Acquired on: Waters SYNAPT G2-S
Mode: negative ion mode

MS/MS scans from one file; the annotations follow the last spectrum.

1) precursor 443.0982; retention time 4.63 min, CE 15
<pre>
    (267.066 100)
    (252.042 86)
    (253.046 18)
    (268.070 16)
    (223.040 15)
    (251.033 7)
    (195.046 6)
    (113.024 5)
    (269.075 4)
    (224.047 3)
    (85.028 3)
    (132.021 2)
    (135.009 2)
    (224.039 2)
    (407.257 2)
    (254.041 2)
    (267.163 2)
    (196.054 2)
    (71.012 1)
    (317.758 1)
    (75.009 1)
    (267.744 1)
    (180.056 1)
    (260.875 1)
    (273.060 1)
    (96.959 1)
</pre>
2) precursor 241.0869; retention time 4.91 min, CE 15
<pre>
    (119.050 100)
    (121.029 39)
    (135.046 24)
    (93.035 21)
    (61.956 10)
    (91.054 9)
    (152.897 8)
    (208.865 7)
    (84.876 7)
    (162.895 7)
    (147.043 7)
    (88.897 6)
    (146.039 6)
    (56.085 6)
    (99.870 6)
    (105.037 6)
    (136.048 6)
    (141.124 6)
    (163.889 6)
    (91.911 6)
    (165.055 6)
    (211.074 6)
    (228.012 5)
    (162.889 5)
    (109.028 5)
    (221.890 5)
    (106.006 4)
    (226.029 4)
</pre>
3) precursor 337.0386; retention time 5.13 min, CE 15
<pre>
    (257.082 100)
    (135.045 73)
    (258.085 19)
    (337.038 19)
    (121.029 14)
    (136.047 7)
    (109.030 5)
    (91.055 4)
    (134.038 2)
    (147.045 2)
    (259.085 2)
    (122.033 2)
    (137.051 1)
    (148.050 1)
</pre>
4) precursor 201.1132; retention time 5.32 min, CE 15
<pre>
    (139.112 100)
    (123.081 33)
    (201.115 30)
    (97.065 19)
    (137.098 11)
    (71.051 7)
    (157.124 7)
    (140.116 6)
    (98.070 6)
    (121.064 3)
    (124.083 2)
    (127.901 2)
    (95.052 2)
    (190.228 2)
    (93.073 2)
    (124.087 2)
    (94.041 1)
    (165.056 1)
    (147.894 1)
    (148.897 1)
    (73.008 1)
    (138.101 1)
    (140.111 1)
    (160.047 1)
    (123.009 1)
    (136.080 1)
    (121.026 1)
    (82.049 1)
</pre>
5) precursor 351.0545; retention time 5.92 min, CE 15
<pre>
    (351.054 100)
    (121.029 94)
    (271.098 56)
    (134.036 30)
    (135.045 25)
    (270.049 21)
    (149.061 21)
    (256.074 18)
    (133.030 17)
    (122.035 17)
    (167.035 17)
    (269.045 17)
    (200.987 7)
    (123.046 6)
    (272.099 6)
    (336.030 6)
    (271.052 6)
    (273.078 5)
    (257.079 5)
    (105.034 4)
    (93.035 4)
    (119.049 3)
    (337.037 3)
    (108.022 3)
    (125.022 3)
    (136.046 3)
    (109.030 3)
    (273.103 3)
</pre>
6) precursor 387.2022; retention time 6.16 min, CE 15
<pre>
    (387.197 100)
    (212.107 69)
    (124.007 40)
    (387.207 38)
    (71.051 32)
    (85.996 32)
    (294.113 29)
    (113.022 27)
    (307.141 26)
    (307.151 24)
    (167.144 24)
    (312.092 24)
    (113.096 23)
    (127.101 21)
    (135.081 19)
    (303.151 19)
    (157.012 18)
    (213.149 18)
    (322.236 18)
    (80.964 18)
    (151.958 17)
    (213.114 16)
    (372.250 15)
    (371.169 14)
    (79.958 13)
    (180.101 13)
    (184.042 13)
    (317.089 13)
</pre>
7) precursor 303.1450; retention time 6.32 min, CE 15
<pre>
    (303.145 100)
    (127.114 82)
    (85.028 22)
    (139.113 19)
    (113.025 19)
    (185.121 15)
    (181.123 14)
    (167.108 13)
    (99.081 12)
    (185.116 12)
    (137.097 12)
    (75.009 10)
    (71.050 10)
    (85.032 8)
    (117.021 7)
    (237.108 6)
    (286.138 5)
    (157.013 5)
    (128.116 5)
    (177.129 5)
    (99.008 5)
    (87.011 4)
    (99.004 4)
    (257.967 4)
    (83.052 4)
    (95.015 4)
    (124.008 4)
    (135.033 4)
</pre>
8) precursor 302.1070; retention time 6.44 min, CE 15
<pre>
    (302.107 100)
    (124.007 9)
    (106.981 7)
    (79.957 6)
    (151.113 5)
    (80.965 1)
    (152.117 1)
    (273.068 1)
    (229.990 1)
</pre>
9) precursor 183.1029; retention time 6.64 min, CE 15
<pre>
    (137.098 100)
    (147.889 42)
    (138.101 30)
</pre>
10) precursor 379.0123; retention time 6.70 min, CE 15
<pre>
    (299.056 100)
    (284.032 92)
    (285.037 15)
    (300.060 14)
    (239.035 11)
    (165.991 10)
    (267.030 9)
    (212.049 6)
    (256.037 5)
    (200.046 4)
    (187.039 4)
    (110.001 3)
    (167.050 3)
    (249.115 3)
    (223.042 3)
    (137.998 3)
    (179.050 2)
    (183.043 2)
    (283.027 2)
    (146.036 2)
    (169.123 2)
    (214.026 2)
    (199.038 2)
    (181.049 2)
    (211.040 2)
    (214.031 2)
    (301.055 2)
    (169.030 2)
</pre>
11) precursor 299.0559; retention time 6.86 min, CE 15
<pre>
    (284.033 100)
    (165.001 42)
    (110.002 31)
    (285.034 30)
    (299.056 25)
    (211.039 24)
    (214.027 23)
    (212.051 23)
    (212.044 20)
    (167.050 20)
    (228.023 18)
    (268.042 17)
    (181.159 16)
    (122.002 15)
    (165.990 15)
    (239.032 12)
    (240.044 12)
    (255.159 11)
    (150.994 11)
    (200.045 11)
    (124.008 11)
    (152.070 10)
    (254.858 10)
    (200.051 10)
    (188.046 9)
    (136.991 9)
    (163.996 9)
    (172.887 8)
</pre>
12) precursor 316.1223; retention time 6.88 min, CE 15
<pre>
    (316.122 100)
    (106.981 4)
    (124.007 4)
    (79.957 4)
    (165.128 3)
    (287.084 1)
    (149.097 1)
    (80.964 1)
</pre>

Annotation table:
1 (443.0982): Ion C22H19O10-, likely [M-H]- of C22H20O10; structure open.
Ranked candidates for C22H20O10 [M-H]-: Formononetin 7-O-glucuronide, COc1ccc(-c2coc3cc(OC4OC(C(=O)O)C(O)C(O)C4O)ccc3c2=O)cc1 (0.46); not listed (0.54)
2 (241.0869): The ion is C15H13O3-. (p = 0.99)
3 (337.0386): Ion C15H13O7S-, likely [M-H]- of C15H14O7S; structure open.
4 (201.1132): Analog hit: Azelaic acid | O=C(O)CCCCCCCC(=O)O | [M-H]- | delta +14.0157 | +CH2. 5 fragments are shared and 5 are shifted. Ion C10H17O4-, neutral C10H18O4. Likely change: one more CH2 (methylated form or homolog). Treat the relationship as a lead only.
5 (351.0545): Fragments: 271.098 C16H15O4-, 135.045 C8H7O2-, 121.029 C7H5O2-. Ion C16H15O7S-, likely [M-H]- of C16H16O7S; structure open. (p = 0.98)
6 (387.2022): Unassigned.
7 (303.1450): Ion C14H23O7-, likely [M-H]- of C14H24O7; structure open.
8 (302.1070): Ion C13H20NO5S-, likely [M-H]- of C13H21NO5S; structure open.
9 (183.1029): The ion is C10H15O3-. (p = 0.97)
10 (379.0123): Main product ions: 299.056 C16H11O6-, 187.039 C11H7O3-. Ion C16H11O9S-, likely [M-H]- of C16H12O9S; structure open. Likely class: Flavonoids. (p = 0.96).
Ranked candidates for C16H12O9S [M-H]-: COc1cc(O)c2c(=O)cc(-c3ccccc3O)oc2c1OS(=O)(=O)O (in silico) (0.12); COc1cc(O)c2c(=O)cc(-c3ccccc3OS(=O)(=O)O)oc2c1O (in silico) (0.03); not listed (0.85)
11 (299.0559): The ion is C16H11O6-.
12 (316.1223): Assigned ions: 124.007 C2H6NO3S-, 106.981 C2H3O3S-. Ion C14H22NO5S-, likely [M-H]- of C14H23NO5S; structure open. (p = 0.96)
